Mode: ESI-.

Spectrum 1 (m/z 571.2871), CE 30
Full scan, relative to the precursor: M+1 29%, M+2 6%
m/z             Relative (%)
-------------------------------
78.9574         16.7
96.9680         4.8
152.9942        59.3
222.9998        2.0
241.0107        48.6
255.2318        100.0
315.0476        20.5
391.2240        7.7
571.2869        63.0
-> [M-H]- of LPI 16:0, C25H49O12P (rule-based lipid annotation). Branching and the place of the chain on the backbone are not determined. Observed at 6.7 min.
Assigned peaks: 78.9574 O3P-; 96.9680 H2O4P-; 152.9942 C3H6O5P-; 255.2318 C16H31O2-; 315.0476 C9H16O10P-; 391.2240 C19H36O6P- (loss of C6H12O6); 571.2869 C25H48O12P- (precursor)

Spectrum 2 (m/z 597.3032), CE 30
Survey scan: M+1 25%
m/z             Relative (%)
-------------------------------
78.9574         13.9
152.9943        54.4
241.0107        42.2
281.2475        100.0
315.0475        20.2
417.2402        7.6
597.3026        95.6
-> Fragments are those of a lysophosphatidylinositol. Mass fits LPI 18:1, C27H51O12P, as [M-H]-. Observed at 6.7 min.
Assigned peaks: 78.9574 O3P-; 152.9943 C3H6O5P-; 281.2475 C18H33O2-; 417.2402 C21H38O6P- (loss of C6H12O6); 597.3026 C27H50O12P- (precursor)

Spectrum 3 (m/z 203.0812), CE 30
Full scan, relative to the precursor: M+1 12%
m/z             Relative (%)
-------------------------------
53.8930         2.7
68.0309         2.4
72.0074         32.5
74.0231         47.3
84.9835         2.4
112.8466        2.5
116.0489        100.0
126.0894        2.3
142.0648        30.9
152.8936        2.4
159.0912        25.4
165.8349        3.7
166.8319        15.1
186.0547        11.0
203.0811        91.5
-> Neutral formula C11H12N2O2 ([M-H]-); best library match Tryptophan, SMILES NC(Cc1c[nH]c2ccccc12)C(=O)O. (Organoheterocyclic compounds / Indoles and derivatives). Observed at 7.0 min.
Assigned peaks: 72.0074 C2H2NO2- (loss of C9H9N); 74.0231 C2H4NO2- glycinate; 116.0489 C8H6N- (*c1c[nH]c2ccccc12); 142.0648 C10H8N- (loss of CH3NO2); 159.0912 C10H11N2- (loss of CO2); 186.0547 C11H8NO2- (loss of NH3); 203.0811 C11H11N2O2- (precursor)

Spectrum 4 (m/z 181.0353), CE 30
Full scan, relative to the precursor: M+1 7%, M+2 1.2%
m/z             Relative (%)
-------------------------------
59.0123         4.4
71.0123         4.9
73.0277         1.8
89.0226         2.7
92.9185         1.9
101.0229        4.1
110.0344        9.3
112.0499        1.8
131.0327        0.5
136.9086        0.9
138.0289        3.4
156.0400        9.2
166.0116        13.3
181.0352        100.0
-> Ion C6H5N4O3-, likely [M-H]- of C6H6N4O3; structure open. Likely class: Imidazopyrimidines. Estimated probability 0.99. Observed at 6.6 min.
Assigned peaks: 59.0123 C2H3O2- (loss of C4H2N4O); 71.0123 C3H3O2- (loss of C3H2N4O); 110.0344 C4H4N3O- (loss of C2HNO2); 138.0289 C5H4N3O2- (loss of HNCO); 181.0352 C6H5N4O3- (precursor)
Ranked candidates for C6H6N4O3 [M-H]-: 0.30 7-Methyluric acid, Cn1c(=O)[nH]c2[nH]c(=O)[nH]c(=O)c21; 0.16 9-Methyluric acid, Cn1c(=O)[nH]c2c(=O)[nH]c(=O)[nH]c21; 0.07 3-hydroxy-9-methylpurine-2,6-dione, Cn1cnc2c(=O)[nH]c(=O)n(O)c21; 0.04 5-methyl-3,7-dihydropurine-2,6,8-trione, CC12NC(=O)N=C1NC(=O)NC2=O; 0.04 3-hydroxy-7-methylpurine-2,6-dione, Cn1cnc2c1c(=O)[nH]c(=O)n2O; 0.39 not listed

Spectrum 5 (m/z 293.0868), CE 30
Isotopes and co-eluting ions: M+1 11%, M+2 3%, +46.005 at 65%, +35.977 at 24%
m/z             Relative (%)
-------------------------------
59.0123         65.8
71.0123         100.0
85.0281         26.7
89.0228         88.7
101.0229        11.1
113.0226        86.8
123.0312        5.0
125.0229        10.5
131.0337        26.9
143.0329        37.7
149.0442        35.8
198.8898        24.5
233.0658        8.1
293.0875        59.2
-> Composition C11H17O9-; not identified further. Estimated probability 0.99. Observed at 7.0 min.
Assigned peaks: 59.0123 C2H3O2-; 71.0123 C3H3O2-; 85.0281 C4H5O2-; 89.0228 C3H5O3-; 101.0229 C4H5O3- (loss of C7H12O6); 113.0226 C5H5O3- (loss of C6H12O6); 125.0229 C6H5O3- (loss of C5H12O6); 131.0337 C5H7O4- (loss of C6H10O5); 143.0329 C6H7O4- (loss of C5H10O5); 149.0442 C5H9O5- (loss of C6H8O4); 233.0658 C9H13O7- (loss of C2H4O2); 293.0875 C11H17O9- (precursor)

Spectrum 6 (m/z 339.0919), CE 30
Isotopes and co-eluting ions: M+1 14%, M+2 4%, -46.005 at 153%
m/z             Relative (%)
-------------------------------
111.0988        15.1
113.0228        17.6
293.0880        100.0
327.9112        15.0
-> Composition C12H19O11-; not identified further. Another ion of the same compound would help confirm this. Estimated probability 0.91. Observed at 7.0 min.
Assigned peaks: 113.0228 C5H5O3-; 293.0880 C11H17O9- (loss of CH2O2)

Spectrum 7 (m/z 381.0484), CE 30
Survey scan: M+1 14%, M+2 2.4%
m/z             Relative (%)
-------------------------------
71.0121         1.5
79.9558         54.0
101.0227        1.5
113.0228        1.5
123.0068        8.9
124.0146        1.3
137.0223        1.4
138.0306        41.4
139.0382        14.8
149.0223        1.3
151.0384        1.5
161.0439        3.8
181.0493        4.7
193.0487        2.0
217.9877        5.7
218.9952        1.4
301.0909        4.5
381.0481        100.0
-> Ion C13H17O11S-, likely [M-H]- of C13H18O11S; structure open. Likely class: Organic sulfuric acids and derivatives. Estimated probability 0.99. Observed at 6.9 min.
Assigned peaks: 139.0382 C7H7O3-; 161.0439 C6H9O5-; 181.0493 C9H9O4- (loss of C4H8O7S); 301.0909 C13H17O8- (loss of SO3); 381.0481 C13H17O11S- (precursor)
Ranked candidates for C13H18O11S [M-H]-: 0.13 COc1cc(OC2OC(CO)C(O)C(O)C2O)ccc1OS(=O)(=O)O (in silico); 0.87 not listed

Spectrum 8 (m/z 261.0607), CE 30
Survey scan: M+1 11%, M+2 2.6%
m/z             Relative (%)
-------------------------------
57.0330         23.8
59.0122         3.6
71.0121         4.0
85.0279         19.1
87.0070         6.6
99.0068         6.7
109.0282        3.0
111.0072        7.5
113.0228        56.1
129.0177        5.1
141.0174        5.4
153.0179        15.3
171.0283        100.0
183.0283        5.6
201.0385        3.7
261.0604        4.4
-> Ion C10H13O8-, likely [M-H]- of C10H14O8; structure open. Estimated probability 0.90. Observed at 6.4 min.
Assigned peaks: 57.0330 C3H5O-; 71.0121 C3H3O2- (loss of C7H10O6); 85.0279 C4H5O2- (loss of C6H8O6); 87.0070 C3H3O3- (loss of C7H10O5); 99.0068 C4H3O3- (loss of C6H10O5); 111.0072 C5H3O3- (loss of C5H10O5); 113.0228 C5H5O3- (loss of C5H8O5); 129.0177 C5H5O4- (loss of C5H8O4); 141.0174 C6H5O4- (loss of C4H8O4); 153.0179 C7H5O4- (loss of C3H8O4); 171.0283 C7H7O5- (loss of C3H6O3); 183.0283 C8H7O5- (loss of C2H6O3); 261.0604 C10H13O8- (precursor)

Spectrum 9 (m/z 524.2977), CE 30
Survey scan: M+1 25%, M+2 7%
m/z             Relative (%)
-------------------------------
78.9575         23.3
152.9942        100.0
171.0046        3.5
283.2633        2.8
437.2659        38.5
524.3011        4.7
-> C24H48NO9P, seen as [M-H]-: LPS 18:0. Branching and the place of the chain on the backbone are not determined. Observed at 6.6 min.
Assigned peaks: 78.9575 O3P-; 152.9942 C3H6O5P-; 171.0046 C3H8O6P-; 283.2633 C18H35O2-

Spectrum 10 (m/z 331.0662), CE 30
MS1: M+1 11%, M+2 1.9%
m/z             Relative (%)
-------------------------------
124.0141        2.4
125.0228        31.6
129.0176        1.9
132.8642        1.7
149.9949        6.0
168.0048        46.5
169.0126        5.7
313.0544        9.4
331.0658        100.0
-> Ion C13H15O10-, likely [M-H]- of C13H16O10; structure open. Estimated probability 0.94. Observed at 6.5 min.
Assigned peaks: 125.0228 C6H5O3-; 129.0176 C5H5O4-; 169.0126 C7H5O5- (loss of C6H10O5); 313.0544 C13H13O9- (loss of H2O); 331.0658 C13H15O10- (precursor)

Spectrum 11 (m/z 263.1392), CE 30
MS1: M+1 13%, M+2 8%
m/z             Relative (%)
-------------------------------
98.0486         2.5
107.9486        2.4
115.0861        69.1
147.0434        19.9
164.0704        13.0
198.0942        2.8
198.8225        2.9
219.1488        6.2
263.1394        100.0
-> Composition C14H19N2O3-; not identified further. Likely class: Carboxylic acids and derivatives. Estimated probability 1.00. Observed at 6.8 min.
Assigned peaks: 115.0861 C5H11N2O- (loss of C9H8O2); 147.0434 C9H7O2- (loss of C5H12N2O); 164.0704 C9H10NO2- (loss of C5H9NO); 219.1488 C13H19N2O- (loss of CO2); 263.1394 C14H19N2O3- (precursor)

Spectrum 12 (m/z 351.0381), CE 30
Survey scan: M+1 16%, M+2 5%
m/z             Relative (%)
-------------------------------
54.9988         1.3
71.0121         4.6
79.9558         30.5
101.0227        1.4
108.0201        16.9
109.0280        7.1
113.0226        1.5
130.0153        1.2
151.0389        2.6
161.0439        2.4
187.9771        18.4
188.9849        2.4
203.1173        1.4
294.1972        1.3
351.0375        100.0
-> Ion C12H15O10S-, likely [M-H]- of C12H16O10S; structure open. Estimated probability 0.99. Observed at 6.8 min.
Assigned peaks: 71.0121 C3H3O2-; 101.0227 C4H5O3-; 109.0280 C6H5O2-; 113.0226 C5H5O3-; 151.0389 C8H7O3- (loss of C4H8O7S); 161.0439 C6H9O5- (loss of C6H6O5S); 188.9849 C6H5O5S- (loss of C6H10O5); 351.0375 C12H15O10S- (precursor)
Ranked candidates for C12H16O10S [M-H]-: 0.18 O=S(=O)(O)Oc1ccc(OC2OC(CO)C(O)C(O)C2O)cc1 (in silico); 0.82 not listed

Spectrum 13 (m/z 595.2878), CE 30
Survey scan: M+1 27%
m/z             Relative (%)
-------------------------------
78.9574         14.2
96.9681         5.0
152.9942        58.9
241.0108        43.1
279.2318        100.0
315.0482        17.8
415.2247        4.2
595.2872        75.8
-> [M-H]- of LPI 18:2, C27H49O12P (rule-based lipid annotation). Observed at 6.7 min.
Assigned peaks: 78.9574 O3P-; 96.9681 H2O4P-; 152.9942 C3H6O5P-; 279.2318 C18H31O2-; 415.2247 C21H36O6P- (loss of C6H12O6); 595.2872 C27H48O12P- (precursor)

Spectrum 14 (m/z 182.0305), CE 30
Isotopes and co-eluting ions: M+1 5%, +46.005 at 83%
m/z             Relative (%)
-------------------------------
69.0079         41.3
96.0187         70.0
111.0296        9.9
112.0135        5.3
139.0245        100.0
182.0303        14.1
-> Composition C5H4N5O3-; not identified further. Estimated probability 1.00. Observed at 6.8 min.
Assigned peaks: 69.0079 C2HN2O- (loss of C3H3N3O2); 96.0187 C3H2N3O- (loss of C2H2N2O2); 112.0135 C3H2N3O2- (loss of C2H2N2O); 139.0245 C4H3N4O2- (loss of HNCO); 182.0303 C5H4N5O3- (precursor)

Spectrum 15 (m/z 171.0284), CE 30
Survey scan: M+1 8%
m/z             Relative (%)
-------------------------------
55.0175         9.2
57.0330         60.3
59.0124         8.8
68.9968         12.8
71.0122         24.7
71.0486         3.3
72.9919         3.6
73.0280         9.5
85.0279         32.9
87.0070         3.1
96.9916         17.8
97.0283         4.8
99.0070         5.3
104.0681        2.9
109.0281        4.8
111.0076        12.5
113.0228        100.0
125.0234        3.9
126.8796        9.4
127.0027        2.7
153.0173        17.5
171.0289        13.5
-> Composition C7H7O5-; not identified further. Estimated probability 1.00. Observed at 7.0 min.
Assigned peaks: 55.0175 C3H3O- (loss of C4H4O4); 57.0330 C3H5O- (loss of C4H2O4); 59.0124 C2H3O2- (loss of C5H4O3); 68.9968 C3HO2- (loss of C4H6O3); 71.0122 C3H3O2- (loss of C4H4O3); 73.0280 C3H5O2- (loss of C4H2O3); 85.0279 C4H5O2- (loss of C3H2O3); 96.9916 C4HO3- (loss of C3H6O2); 97.0283 C5H5O2- (loss of C2H2O3); 99.0070 C4H3O3- (loss of C3H4O2); 109.0281 C6H5O2- (loss of CH2O3); 111.0076 C5H3O3- (loss of C2H4O2); 113.0228 C5H5O3- (loss of C2H2O2); 153.0173 C7H5O4- (loss of H2O); 171.0289 C7H7O5- (precursor)

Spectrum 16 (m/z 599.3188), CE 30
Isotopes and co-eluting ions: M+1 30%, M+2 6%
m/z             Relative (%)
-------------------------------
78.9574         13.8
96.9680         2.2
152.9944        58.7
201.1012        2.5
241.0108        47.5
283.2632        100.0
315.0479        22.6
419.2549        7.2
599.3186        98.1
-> LPI 18:0, C27H53O12P, [M-H]-; lysophosphatidylinositol by its class-specific fragments. Observed at 6.6 min.
Assigned peaks: 78.9574 O3P-; 152.9944 C3H6O5P-; 283.2632 C18H35O2-; 419.2549 C21H40O6P- (loss of C6H12O6); 599.3186 C27H52O12P- (precursor)

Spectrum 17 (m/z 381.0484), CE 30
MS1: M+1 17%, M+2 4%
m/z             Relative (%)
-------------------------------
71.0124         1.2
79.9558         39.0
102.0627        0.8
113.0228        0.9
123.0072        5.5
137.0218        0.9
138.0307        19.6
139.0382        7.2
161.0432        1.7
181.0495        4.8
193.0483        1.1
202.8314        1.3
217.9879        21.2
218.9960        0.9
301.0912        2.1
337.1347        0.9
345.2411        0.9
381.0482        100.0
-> Ion C13H17O11S-, likely [M-H]- of C13H18O11S; structure open. Estimated probability 0.98. Observed at 6.6 min.
Assigned peaks: 139.0382 C7H7O3-; 181.0495 C9H9O4- (loss of C4H8O7S); 301.0912 C13H17O8- (loss of SO3); 381.0482 C13H17O11S- (precursor)
Ranked candidates for C13H18O11S [M-H]-: 0.13 COc1cc(OC2OC(CO)C(O)C(O)C2O)ccc1OS(=O)(=O)O (in silico); 0.87 not listed

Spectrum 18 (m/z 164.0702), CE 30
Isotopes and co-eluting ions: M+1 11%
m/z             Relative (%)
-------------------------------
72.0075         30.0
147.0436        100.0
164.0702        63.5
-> C9H11NO2, seen as [M-H]-; assigned to Phenylalanine, NC(Cc1ccccc1)C(=O)O. Likely class: Carboxylic acids and derivatives. Estimated probability 0.97. Observed at 7.0 min.
Assigned peaks: 72.0075 C2H2NO2- (loss of C7H8); 147.0436 C9H7O2- (loss of NH3); 164.0702 C9H10NO2- (precursor)
Ranked candidates for C9H11NO2 [M-H]-: 0.97 Phenylalanine, NC(Cc1ccccc1)C(=O)O; 0.03 not listed

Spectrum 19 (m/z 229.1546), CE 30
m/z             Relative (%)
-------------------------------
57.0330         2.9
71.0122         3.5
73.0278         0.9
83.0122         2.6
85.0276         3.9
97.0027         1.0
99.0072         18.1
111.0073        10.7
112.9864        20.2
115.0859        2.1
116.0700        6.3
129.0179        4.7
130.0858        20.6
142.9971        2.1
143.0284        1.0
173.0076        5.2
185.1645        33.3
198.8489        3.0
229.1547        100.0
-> Ion C11H21N2O3-, likely [M-H]- of C11H22N2O3; structure open. Likely class: Carboxylic acids and derivatives. Estimated probability 0.98. Observed at 6.8 min.
Assigned peaks: 57.0330 C3H5O- (loss of C8H16N2O2); 71.0122 C3H3O2- (loss of C8H18N2O); 83.0122 C4H3O2- (loss of C7H18N2O); 85.0276 C4H5O2- (loss of C7H16N2O); 99.0072 C4H3O3- (loss of C7H18N2); 111.0073 C5H3O3- (loss of C6H18N2); 115.0859 C5H11N2O- (loss of C6H10O2); 116.0700 C5H10NO2- (loss of C6H11NO); 130.0858 C6H12NO2- (loss of C5H9NO); 185.1645 C10H21N2O- (loss of CO2); 229.1547 C11H21N2O3- (precursor)
Ranked candidates for C11H22N2O3 [M-H]-: 0.16 Leucylvaline, CC(C)CC(N)C(=O)NC(C(=O)O)C(C)C; 0.05 H-Ile-Val-OH, CCC(C)C(N)C(=O)NC(C(=O)O)C(C)C; 0.79 not listed

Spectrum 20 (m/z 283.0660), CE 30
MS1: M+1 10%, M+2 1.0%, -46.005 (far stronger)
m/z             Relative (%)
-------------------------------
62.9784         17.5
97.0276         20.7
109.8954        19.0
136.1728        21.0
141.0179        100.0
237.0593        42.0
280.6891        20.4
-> Composition C9H15O10-; not identified further. Another ion of the same compound would help confirm this. Estimated probability 0.98. Observed at 7.1 min.
Assigned peaks: 97.0276 C5H5O2- (loss of C4H10O8); 141.0179 C6H5O4- (loss of C3H10O6); 237.0593 C8H13O8- (loss of CH2O2)

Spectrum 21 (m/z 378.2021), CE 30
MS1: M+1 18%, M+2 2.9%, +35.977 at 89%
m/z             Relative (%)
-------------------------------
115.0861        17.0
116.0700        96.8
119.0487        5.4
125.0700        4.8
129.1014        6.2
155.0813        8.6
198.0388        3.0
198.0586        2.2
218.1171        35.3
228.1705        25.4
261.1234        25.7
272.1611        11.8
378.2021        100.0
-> Composition C19H28N3O5-; not identified further. Estimated probability 1.00. Observed at 7.0 min.
Assigned peaks: 115.0861 C5H11N2O-; 116.0700 C5H10NO2-; 119.0487 C8H7O-; 125.0700 C6H9N2O-; 129.1014 C6H13N2O-; 155.0813 C7H11N2O2-; 218.1171 C13H16NO2- (loss of C6H12N2O3); 228.1705 C11H22N3O2- (loss of C8H6O3); 261.1234 C14H17N2O3- (loss of C5H11NO2); 378.2021 C19H28N3O5- (precursor)

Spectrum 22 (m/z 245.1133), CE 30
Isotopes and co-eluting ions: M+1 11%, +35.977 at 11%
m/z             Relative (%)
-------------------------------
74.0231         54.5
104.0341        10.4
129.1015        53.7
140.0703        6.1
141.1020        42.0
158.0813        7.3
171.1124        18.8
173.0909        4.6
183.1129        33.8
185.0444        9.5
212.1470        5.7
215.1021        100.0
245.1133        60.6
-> Ion C10H17N2O5-, likely [M-H]- of C10H18N2O5; structure open. Likely class: Carboxylic acids and derivatives. Estimated probability 0.99. Observed at 7.0 min.
Assigned peaks: 74.0231 C2H4NO2- (loss of C8H13NO3); 104.0341 C3H6NO3- (loss of C7H11NO2); 129.1015 C6H13N2O- (loss of C4H4O4); 140.0703 C7H10NO2- (loss of C3H7NO3); 141.1020 C7H13N2O- (loss of C3H4O4); 158.0813 C7H12NO3- (loss of C3H5NO2); 171.1124 C8H15N2O2- (loss of C2H2O3); 173.0909 C7H13N2O3- (loss of C3H4O2); 183.1129 C9H15N2O2- (loss of CH2O3); 185.0444 C8H9O5- (loss of C2H8N2); 215.1021 C9H15N2O4- (loss of CH2O); 245.1133 C10H17N2O5- (precursor)
Ranked candidates for C10H18N2O5 [M-H]-: 0.18 CC(=O)NC(C(=O)NC(CO)C(=O)O)C(C)C (in silico); 0.82 not listed

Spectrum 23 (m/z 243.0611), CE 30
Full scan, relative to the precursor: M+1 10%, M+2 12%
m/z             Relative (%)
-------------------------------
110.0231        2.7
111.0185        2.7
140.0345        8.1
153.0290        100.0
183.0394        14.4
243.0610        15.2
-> Neutral formula C9H12N2O6 ([M-H]-); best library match Pseudouridine, SMILES OCC1OC(c2cnc(O)nc2O)C(O)C1O. Class: Nucleosides, nucleotides, and analogues > Nucleoside and nucleotide analogues. Observed at 7.1 min.
Assigned peaks: 110.0231 C5H4NO2- (loss of C4H7NO4); 111.0185 C4H3N2O2- (*c1cnc(O)nc1O); 140.0345 C6H6NO3- (loss of C3H5NO3); 153.0290 C6H5N2O3- (loss of C3H6O3); 183.0394 C7H7N2O4- (loss of C2H4O2); 243.0610 C9H11N2O6- (precursor)

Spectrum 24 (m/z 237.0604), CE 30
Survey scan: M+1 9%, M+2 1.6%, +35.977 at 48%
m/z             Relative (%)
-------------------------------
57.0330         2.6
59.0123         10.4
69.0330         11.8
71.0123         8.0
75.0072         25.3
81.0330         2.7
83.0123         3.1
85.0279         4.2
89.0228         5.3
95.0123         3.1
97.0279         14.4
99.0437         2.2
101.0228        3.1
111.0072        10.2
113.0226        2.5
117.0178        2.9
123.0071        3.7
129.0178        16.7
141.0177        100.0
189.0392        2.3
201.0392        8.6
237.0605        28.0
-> Level 3: related to the [M-H]- ion of Glucoheptonic acid, O=C(O)C(O)C(O)C(O)C(O)C(O)CO, with +C (+12.0000 Da). So [M-H]- of C8H14O8. The formula is firmer than the structure. Observed at 6.7 min.
Assigned peaks: 57.0330 C3H5O- (loss of C5H8O7); 59.0123 C2H3O2- (loss of C6H10O6); 69.0330 C4H5O- (loss of C4H8O7); 71.0123 C3H3O2- (loss of C5H10O6); 75.0072 C2H3O3- (loss of C6H10O5); 81.0330 C5H5O- (loss of C3H8O7); 83.0123 C4H3O2- (loss of C4H10O6); 85.0279 C4H5O2- (loss of C4H8O6); 89.0228 C3H5O3- (loss of C5H8O5); 95.0123 C5H3O2- (loss of C3H10O6); 97.0279 C5H5O2- (loss of C3H8O6); 99.0437 C5H7O2- (loss of C3H6O6); 101.0228 C4H5O3- (loss of C4H8O5); 111.0072 C5H3O3- (loss of C3H10O5); 113.0226 C5H5O3- (loss of C3H8O5); 117.0178 C4H5O4- (loss of C4H8O4); 129.0178 C5H5O4- (loss of C3H8O4); 141.0177 C6H5O4- (loss of C2H8O4); 189.0392 C7H9O6- (loss of CH4O2); 201.0392 C8H9O6- (loss of 2 H2O); 237.0605 C8H13O8- (precursor)

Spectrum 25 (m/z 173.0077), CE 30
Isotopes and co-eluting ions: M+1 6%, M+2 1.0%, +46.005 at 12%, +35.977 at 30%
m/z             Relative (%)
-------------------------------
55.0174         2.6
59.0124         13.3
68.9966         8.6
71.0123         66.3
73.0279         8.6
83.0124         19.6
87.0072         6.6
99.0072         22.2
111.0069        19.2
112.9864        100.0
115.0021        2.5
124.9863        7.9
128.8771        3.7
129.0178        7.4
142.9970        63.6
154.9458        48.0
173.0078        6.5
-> [M-H]- of Dehydroascorbic acid (C6H6O6); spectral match. O=C1OC(C(O)CO)C(=O)C1=O. Belongs to Organoheterocyclic compounds / Lactones. Observed at 6.6 min.
Assigned peaks: 55.0174 C3H3O- (loss of C3H2O5); 59.0124 C2H3O2- acetate or sugar cross-ring ion; 68.9966 C3HO2- (loss of C3H4O4); 71.0123 C3H3O2- (loss of C3H2O4); 73.0279 C3H5O2- (loss of C3O4); 83.0124 C4H3O2- (loss of C2H2O4); 87.0072 C3H3O3- (loss of C3H2O3); 99.0072 C4H3O3- (loss of C2H2O3); 111.0069 C5H3O3- (loss of CH2O3); 112.9864 C4HO4- (*C1OC(=O)C(=O)C1=O); 115.0021 C4H3O4- (loss of C2H2O2); 129.0178 C5H5O4- (loss of CO2); 142.9970 C5H3O5- (loss of CH2O); 173.0078 C6H5O6- (precursor)

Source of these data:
Species: Homo sapiens
Acquired on: Thermo Q Exactive Plus Orbitrap
Run details: material: jejunum lumen supernatant; method: HILIC, negative mode; time: time point 7; factor: Time point 7
Title: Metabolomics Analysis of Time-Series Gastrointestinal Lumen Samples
